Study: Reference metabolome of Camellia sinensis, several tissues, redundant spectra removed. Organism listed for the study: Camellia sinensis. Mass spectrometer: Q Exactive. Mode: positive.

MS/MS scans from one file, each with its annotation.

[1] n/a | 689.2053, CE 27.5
**big peaks (over 20%)** 645.216 [C30H38NaO14+ (CO2 lost)]; 689.206 [C31H38NaO16+ (precursor)]
**small peaks (up to 5%)** 55.055 [C4H7+]; 69.034 [C4H5O+]; 81.070 [C6H9+]; 85.029 [C4H5O2+]; 137.060 [C8H9O2+]; 138.064; 167.071 [C9H11O3+]; 271.043 [C9H12NaO8+]; 359.233; 359.734; 425.119; 440.145 [C22H25NaO8+•]; 441.152 [C22H26NaO8+]; 501.162 [C22H29O13+]; 603.203; 645.109
Call: Ion C31H38NaO16+, likely [M+Na]+ of C31H38O16; structure open.
Chance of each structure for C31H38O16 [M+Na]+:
COc1cc(C2OCC3C(c4cc(OC)c(OC5OC(COC(=O)CC(=O)O)C(O)C(O)C5O)c(OC)c4)OCC23)cc(OC)c1O (in silico): 19%
something else: 81%

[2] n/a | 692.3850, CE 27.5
**big peaks (over 20%)** 55.055 [C4H7+]; 57.034 [C3H5O+]; 67.055 [C5H7+]; 69.071 [C5H9+]; 79.055 [C6H7+]; 81.034 [C5H5O+]; 81.071 [C6H9+]; 91.055 [C7H7+]; 93.070 [C7H9+]; 95.086 [C7H11+]; 107.086 [C8H11+]; 129.055 [C6H9O3+]; 133.101 [C10H13+]; 195.138 [C12H19O2+]; 269.175 [C15H25O4+]; 301.165 [C15H25O6+]; 423.274 [C24H39O6+]; 495.295 [C27H43O8+]
Call: Ion C33H58NO14+, likely [M+NH4]+ of C33H54O14; structure open.

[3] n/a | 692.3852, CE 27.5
**big peaks (over 20%)** 55.055 [C4H7+]; 67.055 [C5H7+]; 69.071 [C5H9+]; 79.055 [C6H7+]; 81.071 [C6H9+]; 91.055 [C7H7+]; 93.070 [C7H9+]; 95.086 [C7H11+]; 107.086 [C8H11+]; 149.133 [C11H17+]; 269.175 [C15H25O4+]; 301.164 [C15H25O6+]; 423.274 [C24H39O6+]; 477.286; 495.296 [C27H43O8+]
**mid-size peaks (5 to 20%)** 57.034 [C3H5O+]; 81.034 [C5H5O+]; 129.055 [C6H9O3+]
Call: Ion C33H58NO14+, likely [M+NH4]+ of C33H54O14; structure open.

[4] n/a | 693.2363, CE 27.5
**big peaks (over 20%)** 189.052 [C9H10NaO3+]; 445.183 [C22H30NaO8+]; 693.236 [C31H42NaO16+ (precursor)]
**mid-size peaks (5 to 20%)** 649.247 [C30H42NaO14+ (CO2 lost)]
**small peaks (up to 5%)** 111.042 [C4H8NaO2+]; 190.060 [C9H11NaO3+•]; 429.153 [C21H26NaO8+]; 444.176 [C22H29NaO8+•]; 607.240 [C30H39O13+ (CH3NaO3 lost)]
Call: Ion C31H42NaO16+, likely [M+Na]+ of C31H42O16; structure open.
Chance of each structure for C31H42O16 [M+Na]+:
COc1cc(CC(CO)C(CO)Cc2cc(OC)c(OC3OC(COC(=O)CC(=O)O)C(O)C(O)C3O)c(OC)c2)cc(OC)c1O (in silico): 12%
something else: 88%

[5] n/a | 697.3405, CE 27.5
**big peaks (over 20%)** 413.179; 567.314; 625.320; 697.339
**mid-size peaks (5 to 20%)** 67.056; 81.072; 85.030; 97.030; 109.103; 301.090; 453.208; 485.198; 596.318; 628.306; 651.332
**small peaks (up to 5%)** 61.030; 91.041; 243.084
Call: No confident match or formula.

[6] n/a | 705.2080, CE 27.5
**big peaks (over 20%)** 85.029 [C4H5O2+]; 127.039 [C6H7O3+]; 187.060 [C8H11O5+]; 205.071 [C8H13O6+]
**mid-size peaks (5 to 20%)** 61.029 [C2H5O2+]; 69.034 [C4H5O+]; 73.029 [C3H5O2+]; 81.034 [C5H5O+]; 91.040 [C3H7O3+]; 97.029 [C5H5O2+]; 99.045 [C5H7O2+]; 109.029 [C6H5O2+]; 133.050 [C5H9O4+]; 141.018 [C6H5O4+]; 145.050 [C6H9O4+]; 163.060 [C6H11O5+]
**small peaks (up to 5%)** 57.034; 363.092 [C14H19O11+]
Call: Composition C26H41O22+; not identified further.

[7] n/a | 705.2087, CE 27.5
**big peaks (over 20%)** 61.029 [C2H5O2+]; 81.034 [C5H5O+]; 85.029 [C4H5O2+]; 91.040 [C3H7O3+]; 97.029 [C5H5O2+]; 127.039 [C6H7O3+]; 141.018 [C6H5O4+]; 145.050 [C6H9O4+]; 163.060 [C6H11O5+]; 187.060 [C8H11O5+]; 205.071 [C8H13O6+]
**mid-size peaks (5 to 20%)** 69.034 [C4H5O+]; 73.029 [C3H5O2+]; 95.013 [C5H3O2+]; 99.045 [C5H7O2+]; 109.029 [C6H5O2+]; 159.029 [C6H7O5+]; 283.154 [C15H23O5+]
Call: Composition C26H41O22+; not identified further.

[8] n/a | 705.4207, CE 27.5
**big peaks (over 20%)** 95.086 [C7H11+]; 119.086 [C9H11+]; 123.081 [C8H11O+]; 133.101 [C10H13+]; 139.075 [C8H11O2+]; 189.164 [C14H21+]; 207.174 [C14H23O+]; 235.169 [C15H23O2+]; 457.368 [C30H49O3+]
**mid-size peaks (5 to 20%)** 85.029 [C4H5O2+]; 93.070 [C7H9+]; 105.070 [C8H9+]; 107.086 [C8H11+]; 135.117 [C10H15+]; 147.117 [C11H15+]; 217.159 [C15H21O+]; 439.357 [C30H47O2+]; 687.410 [C39H59O10+ (H2O lost)]
Call: Ion C39H61O11+, likely [M+H]+ of C39H60O11; structure open.
Chance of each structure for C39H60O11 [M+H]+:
CC1(C)CCC2(C(=O)OC3OC(COC(=O)CC(=O)O)C(O)C(O)C3O)CCC3(C)C(=CCC4C5(C)CCC(O)C(C)(C)C5CCC43C)C2C1 (in silico): 13%
something else: 87%

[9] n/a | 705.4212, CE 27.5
**big peaks (over 20%)** 67.055 [C5H7+]; 79.055 [C6H7+]; 81.034 [C5H5O+]; 81.071 [C6H9+]; 91.055 [C7H7+]; 93.071 [C7H9+]; 105.070 [C8H9+]; 525.358 [C33H49O5+]; 543.368 [C33H51O6+]; 705.421 [C39H61O11+ (precursor)]
**mid-size peaks (5 to 20%)** 55.055 [C4H7+]; 85.029 [C4H5O2+]; 95.086 [C7H11+]; 97.029 [C5H5O2+]; 107.086 [C8H11+]; 119.086 [C9H11+]; 131.086 [C10H11+]; 133.101 [C10H13+]
Call: Composition C39H61O11+; not identified further.

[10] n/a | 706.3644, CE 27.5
**big peaks (over 20%)** 81.034 [C5H5O+]; 81.071 [C6H9+]; 91.055 [C7H7+]; 105.070 [C8H9+]; 133.101 [C10H13+]; 193.122 [C12H17O2+]; 211.133 [C12H19O3+]; 285.170 [C15H25O5+]; 299.149 [C15H23O6+]; 509.275 [C27H41O9+]
**mid-size peaks (5 to 20%)** 67.055 [C5H7+]; 79.055 [C6H7+]; 83.086 [C6H11+]; 85.029 [C4H5O2+]; 93.070 [C7H9+]; 95.050 [C6H7O+]; 267.159 [C15H23O4+]; 491.264
Call: Ion C33H56NO15+, likely [M+NH4]+ of C33H52O15; structure open.

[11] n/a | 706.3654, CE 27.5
**big peaks (over 20%)** 67.055 [C5H7+]; 79.055 [C6H7+]; 81.034 [C5H5O+]; 81.071 [C6H9+]; 85.029 [C4H5O2+]; 91.055 [C7H7+]; 93.070 [C7H9+]; 95.050 [C6H7O+]; 105.070 [C8H9+]; 109.102 [C8H13+]; 133.101 [C10H13+]; 193.122 [C12H17O2+]; 211.133 [C12H19O3+]; 285.170 [C15H25O5+]; 299.149 [C15H23O6+]; 345.060 [C17H13O8+]; 509.275 [C27H41O9+]
**mid-size peaks (5 to 20%)** 107.086 [C8H11+]
Call: Ion C33H56NO15+, likely [M+NH4]+ of C33H52O15; structure open.

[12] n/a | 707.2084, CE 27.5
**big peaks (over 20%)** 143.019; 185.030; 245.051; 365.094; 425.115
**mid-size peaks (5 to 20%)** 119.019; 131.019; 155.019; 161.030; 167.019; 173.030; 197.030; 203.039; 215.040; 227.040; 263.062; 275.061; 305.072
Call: Unknown.

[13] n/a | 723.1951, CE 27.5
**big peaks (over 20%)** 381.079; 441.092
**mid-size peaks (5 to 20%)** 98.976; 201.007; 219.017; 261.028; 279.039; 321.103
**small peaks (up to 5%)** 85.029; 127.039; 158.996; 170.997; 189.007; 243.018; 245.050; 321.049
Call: No confident match or formula.

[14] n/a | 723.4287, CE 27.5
**big peaks (over 20%)** 723.429 [C37H64NaO12+ (precursor)]
**mid-size peaks (5 to 20%)** 249.110 [C12H18NaO4+]; 467.189 [C21H32NaO10+]; 497.309 [C25H46NaO8+]
**small peaks (up to 5%)** 57.071 [C4H9+]; 61.029 [C2H5O2+]; 69.034 [C4H5O+]; 71.086 [C5H11+]; 73.029 [C3H5O2+]; 81.071 [C6H9+]; 85.029 [C4H5O2+]; 91.040 [C3H7O3+]; 95.086 [C7H11+]; 97.029 [C5H5O2+]; 135.117 [C10H15+]; 163.112 [C11H15O+]; 184.073 [C9H12O4+•]; 227.128 [C12H19O4+]
Call: Ion C37H64NaO12+, likely [M+Na]+ of C37H64O12; structure open.

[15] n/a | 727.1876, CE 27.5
**big peaks (over 20%)** 147.044 [C9H7O2+]; 287.055 [C15H11O6+]
**mid-size peaks (5 to 20%)** 73.029; 91.055 [C7H7+]; 119.050 [C8H7O+]
**small peaks (up to 5%)** 69.034 [C4H5O+]; 165.055 [C9H9O3+]; 261.076 [C14H13O5+]; 309.097 [C15H17O7+]
Call: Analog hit: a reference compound | O=C(C=Cc1ccc(O)cc1)OC1C(Oc2c(-c3ccc(O)cc3)oc3cc(OC4OC(CO)C(O)C(O)C4O)cc(O)c3c2=O)OC(CO)C(O)C1O | [M+H]+ | delta -30.0106 | -CH2O. So [M+H]+ of C35H34O17. The link is tentative.

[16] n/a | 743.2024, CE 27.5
**big peaks (over 20%)** 303.050 [C15H11O7+]
**mid-size peaks (5 to 20%)** 57.034 [C3H5O+]; 69.034 [C4H5O+]; 73.029 [C3H5O2+]; 85.029 [C4H5O2+]
**small peaks (up to 5%)** 97.029; 103.039; 115.039 [C5H7O3+]; 149.045 [C5H9O5+]; 229.050
Call: Composition C32H39O20+; not identified further. Class: Flavonoids.

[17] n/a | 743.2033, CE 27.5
**big peaks (over 20%)** 303.050 [C15H11O7+]
**mid-size peaks (5 to 20%)** 71.050 [C4H7O+]; 85.029 [C4H5O2+]
**small peaks (up to 5%)** 69.034; 73.029 [C3H5O2+]; 97.029 [C5H5O2+]; 129.055 [C6H9O3+]; 229.050
Call: Composition C32H39O20+; not identified further.

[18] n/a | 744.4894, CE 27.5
**big peaks (over 20%)** 283.154 [C15H23O5+]; 339.290 [C21H39O3+]; 547.400 [C33H55O6+]
**mid-size peaks (5 to 20%)** 55.055 [C4H7+]; 57.034 [C3H5O+]; 67.055 [C5H7+]; 69.071 [C5H9+]; 79.055 [C6H7+]; 81.071 [C6H9+]; 83.086 [C6H11+]; 93.070 [C7H9+]; 95.086 [C7H11+]; 97.102 [C7H13+]; 107.086 [C8H11+]; 121.102 [C9H13+]; 135.117 [C10H15+]; 145.101 [C11H13+]; 163.112 [C11H15O+]
Call: Ion C39H70NO12+, likely [M+NH4]+ of C39H66O12; structure open.

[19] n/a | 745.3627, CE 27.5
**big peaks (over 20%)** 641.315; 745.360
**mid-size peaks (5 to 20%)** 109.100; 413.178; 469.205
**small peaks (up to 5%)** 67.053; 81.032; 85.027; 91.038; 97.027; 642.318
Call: No annotation.

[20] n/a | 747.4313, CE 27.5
**big peaks (over 20%)** 61.029 [C2H5O2+]; 81.071 [C6H9+]; 85.029 [C4H5O2+]; 95.086 [C7H11+]; 107.086 [C8H11+]; 141.018 [C6H5O4+]; 149.133 [C11H17+]; 163.148 [C12H19+]; 187.148 [C14H19+]; 189.164 [C14H21+]; 391.336 [C29H43+]
**mid-size peaks (5 to 20%)** 91.040 [C3H7O3+]; 93.071 [C7H9+]; 97.029 [C5H5O2+]; 119.086 [C9H11+]; 121.101 [C9H13+]; 145.101 [C11H13+]; 255.211 [C19H27+]
Call: Composition C41H63O12+; not identified further.

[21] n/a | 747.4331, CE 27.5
**big peaks (over 20%)** 81.071 [C6H9+]; 85.029 [C4H5O2+]; 95.086 [C7H11+]; 107.086 [C8H11+]; 141.018 [C6H5O4+]; 163.148 [C12H19+]; 187.148 [C14H19+]; 391.336 [C29H43+]
**mid-size peaks (5 to 20%)** 61.029 [C2H5O2+]; 91.040 [C3H7O3+]; 93.070 [C7H9+]; 97.029 [C5H5O2+]; 119.086 [C9H11+]; 121.101 [C9H13+]; 147.117 [C11H15+]; 149.133 [C11H17+]; 189.164 [C14H21+]; 255.211 [C19H27+]
Call: Composition C41H63O12+; not identified further.

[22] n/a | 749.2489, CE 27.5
**big peaks (over 20%)** 73.029 [C3H5O2+]; 147.044 [C9H7O2+]
**mid-size peaks (5 to 20%)** 57.034 [C3H5O+]; 69.034 [C4H5O+]; 71.050 [C4H7O+]; 85.029 [C4H5O2+]; 97.029 [C5H5O2+]; 103.039 [C4H7O3+]; 115.039 [C5H7O3+]; 119.050 [C8H7O+]; 149.045 [C5H9O5+]; 309.097 [C15H17O7+]
**small peaks (up to 5%)** 91.055 [C7H7+]; 127.039; 129.055 [C6H9O3+]; 165.055 [C9H9O3+]; 209.081; 291.087 [C15H15O6+]
Call: Composition C32H45O20+; not identified further.

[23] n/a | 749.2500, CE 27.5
**big peaks (over 20%)** 73.029 [C3H5O2+]; 147.044 [C9H7O2+]
**mid-size peaks (5 to 20%)** 57.034 [C3H5O+]; 69.034 [C4H5O+]; 71.050 [C4H7O+]; 85.029 [C4H5O2+]; 97.029 [C5H5O2+]; 103.039 [C4H7O3+]; 115.039 [C5H7O3+]; 119.049 [C8H7O+]; 149.045 [C5H9O5+]; 165.055 [C9H9O3+]; 309.097 [C15H17O7+]
**small peaks (up to 5%)** 61.029; 91.055; 129.055 [C6H9O3+]; 291.086 [C15H15O6+]
Call: Composition C32H45O20+; not identified further.

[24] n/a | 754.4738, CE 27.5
**big peaks (over 20%)** 67.055 [C5H7+]; 79.055 [C6H7+]; 81.071 [C6H9+]; 91.055 [C7H7+]; 93.070 [C7H9+]; 95.086 [C7H11+]; 105.070 [C8H9+]; 107.086 [C8H11+]; 119.086 [C9H11+]; 133.101 [C10H13+]; 147.117 [C11H15+]; 161.133 [C12H17+]; 171.117 [C13H15+]; 241.195 [C18H25+]; 259.206 [C18H27O+]; 281.175 [C16H25O4+]; 333.242 [C21H33O3+]; 539.373
Call: Best formula C40H64O12 as [M+NH4]+; not identified further.

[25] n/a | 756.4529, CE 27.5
**big peaks (over 20%)** 67.055 [C5H7+]; 69.071 [C5H9+]; 79.055 [C6H7+]; 81.034 [C5H5O+]; 81.071 [C6H9+]; 91.055 [C7H7+]; 93.070 [C7H9+]; 95.086 [C7H11+]; 97.065 [C6H9O+]; 105.070 [C8H9+]; 119.086 [C9H11+]; 133.101 [C10H13+]; 267.159 [C15H23O4+]; 275.201 [C18H27O2+]; 285.170 [C15H25O5+]; 349.237 [C21H33O4+]; 541.353; 559.363 [C33H51O7+]
Call: Ion C39H66NO13+, likely [M+NH4]+ of C39H62O13; structure open.

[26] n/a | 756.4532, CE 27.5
**big peaks (over 20%)** 67.055 [C5H7+]; 69.071 [C5H9+]; 79.055 [C6H7+]; 81.034 [C5H5O+]; 81.071 [C6H9+]; 91.055 [C7H7+]; 93.071 [C7H9+]; 95.086 [C7H11+]; 105.070 [C8H9+]; 119.086 [C9H11+]; 133.101 [C10H13+]; 275.201 [C18H27O2+]; 285.170 [C15H25O5+]; 349.237 [C21H33O4+]; 541.352; 559.363 [C33H51O7+]
**mid-size peaks (5 to 20%)** 97.065 [C6H9O+]; 131.086 [C10H11+]
Call: Ion C39H66NO13+, likely [M+NH4]+ of C39H62O13; structure open.

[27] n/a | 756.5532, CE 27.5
**big peaks (over 20%)** 86.097 [C5H12N+]; 184.074 [C5H15NO4P+]
**mid-size peaks (5 to 20%)** 60.082 [C3H10N+]; 125.000 [C2H6O4P+]
**small peaks (up to 5%)** 71.074; 98.985; 756.555 [C42H79NO8P+ (precursor)]
Call: Fragments are those of a phosphatidylcholine. Mass fits PC 34:3, C42H78NO8P, as [M+H]+.

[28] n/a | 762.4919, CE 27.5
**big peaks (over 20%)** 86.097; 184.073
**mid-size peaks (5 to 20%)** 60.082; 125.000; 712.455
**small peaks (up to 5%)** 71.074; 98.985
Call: Unknown.

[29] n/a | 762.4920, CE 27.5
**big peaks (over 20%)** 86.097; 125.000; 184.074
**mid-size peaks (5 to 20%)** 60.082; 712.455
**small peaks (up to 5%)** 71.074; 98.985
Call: Unassigned.
